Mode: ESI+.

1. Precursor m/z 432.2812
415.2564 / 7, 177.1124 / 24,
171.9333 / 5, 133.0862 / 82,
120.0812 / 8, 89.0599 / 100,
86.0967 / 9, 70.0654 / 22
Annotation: Ion formula C18H42NO10+; adduct and structure open. Class: Organooxygen compounds. (p = 1.00). Retention 156 s.

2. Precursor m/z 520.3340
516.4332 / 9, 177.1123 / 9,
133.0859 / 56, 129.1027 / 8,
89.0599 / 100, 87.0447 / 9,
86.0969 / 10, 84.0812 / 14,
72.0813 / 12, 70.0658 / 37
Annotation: Ion formula C22H50NO12+; adduct and structure open. Class: Organooxygen compounds. (p = 0.98). Retention 171 s.

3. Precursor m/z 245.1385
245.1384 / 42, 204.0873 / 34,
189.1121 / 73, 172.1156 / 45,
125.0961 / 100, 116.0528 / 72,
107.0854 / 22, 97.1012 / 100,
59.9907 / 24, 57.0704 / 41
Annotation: Ion formula C12H21O5+; adduct and structure open. (p = 1.00). Retention 181 s.

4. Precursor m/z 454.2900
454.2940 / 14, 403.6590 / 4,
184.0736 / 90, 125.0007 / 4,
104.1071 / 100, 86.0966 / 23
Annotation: lysophosphatidylcholine; LPC 13:0; C21H44NO7P; [M+H]+. The spectrum gives chain length, not branching or attachment site. Retention 320 s.

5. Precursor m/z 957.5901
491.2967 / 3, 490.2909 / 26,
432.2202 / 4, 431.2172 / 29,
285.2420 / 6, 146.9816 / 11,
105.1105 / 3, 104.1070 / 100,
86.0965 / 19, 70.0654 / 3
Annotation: Ion formula C44H92N2NaO14P2+; adduct and structure open. Class: Glycerophospholipids. (p = 0.98). Retention 339 s.

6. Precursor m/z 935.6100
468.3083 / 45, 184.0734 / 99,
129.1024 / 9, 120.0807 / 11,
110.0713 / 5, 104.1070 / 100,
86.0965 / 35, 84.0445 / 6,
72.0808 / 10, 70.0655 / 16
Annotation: Ion formula C44H93N2O14P2+; adduct and structure open. Class: Glycerophospholipids. (p = 0.98). Retention 339 s.

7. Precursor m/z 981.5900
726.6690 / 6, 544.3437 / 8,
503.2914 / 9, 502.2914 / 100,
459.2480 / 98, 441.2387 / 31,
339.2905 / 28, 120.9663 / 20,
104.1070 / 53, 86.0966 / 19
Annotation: Lipid LPE 18:1 (C23H46NO7P, [2M+Na]+); chains and positions are not fixed. This ion alone may not settle the call. (p = 0.91). Retention 382 s.

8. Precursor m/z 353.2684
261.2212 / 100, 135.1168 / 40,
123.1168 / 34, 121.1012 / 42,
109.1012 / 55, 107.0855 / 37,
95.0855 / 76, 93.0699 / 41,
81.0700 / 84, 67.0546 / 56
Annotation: Lipid MG 18:3 (C21H36O4, [M+H]+); chains and positions are not fixed. (p = 0.93). Retention 416 s.

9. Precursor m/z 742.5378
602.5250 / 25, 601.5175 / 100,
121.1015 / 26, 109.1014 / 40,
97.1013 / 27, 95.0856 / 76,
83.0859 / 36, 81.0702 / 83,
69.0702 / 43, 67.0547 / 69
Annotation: Ion formula C41H77NO8P+; adduct and structure open. Class: Glycerophospholipids. (p = 1.00). Retention 461 s.

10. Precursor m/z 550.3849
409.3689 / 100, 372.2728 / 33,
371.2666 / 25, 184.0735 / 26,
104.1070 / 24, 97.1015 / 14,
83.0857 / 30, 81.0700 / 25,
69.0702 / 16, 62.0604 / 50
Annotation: Ion formula C28H57NO7P+; adduct and structure open. Class: Glycerophospholipids. (p = 1.00). Retention 475 s.

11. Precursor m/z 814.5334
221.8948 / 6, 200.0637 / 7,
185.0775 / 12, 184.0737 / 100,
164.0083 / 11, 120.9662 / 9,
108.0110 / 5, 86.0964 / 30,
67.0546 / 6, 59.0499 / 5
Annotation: Level 4: C47H77NO8P+. Retention 514 s.

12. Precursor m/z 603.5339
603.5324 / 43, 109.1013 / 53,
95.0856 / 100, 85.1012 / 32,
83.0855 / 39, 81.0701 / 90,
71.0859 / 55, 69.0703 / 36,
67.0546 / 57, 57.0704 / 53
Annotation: Ion formula C39H71O4+; adduct and structure open. (p = 1.00). Retention 521 s.

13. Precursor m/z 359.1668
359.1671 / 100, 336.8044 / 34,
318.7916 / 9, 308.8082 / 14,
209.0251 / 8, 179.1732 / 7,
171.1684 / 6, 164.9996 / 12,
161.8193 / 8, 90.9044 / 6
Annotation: No annotation. Retention 710 s.

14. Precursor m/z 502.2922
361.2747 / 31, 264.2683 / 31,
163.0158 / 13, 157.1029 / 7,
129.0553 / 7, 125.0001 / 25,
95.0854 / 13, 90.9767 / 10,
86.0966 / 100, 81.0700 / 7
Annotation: Lipid: LPE 20:4 (C25H44NO7P, [M+H]+). Retention 710 s.

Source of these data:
Organism or sample type: Mus musculus
MS platform: Q Exactive
Run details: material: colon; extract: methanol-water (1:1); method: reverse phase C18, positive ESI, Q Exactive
Study: ABX 3D Mouse Plates 1-16
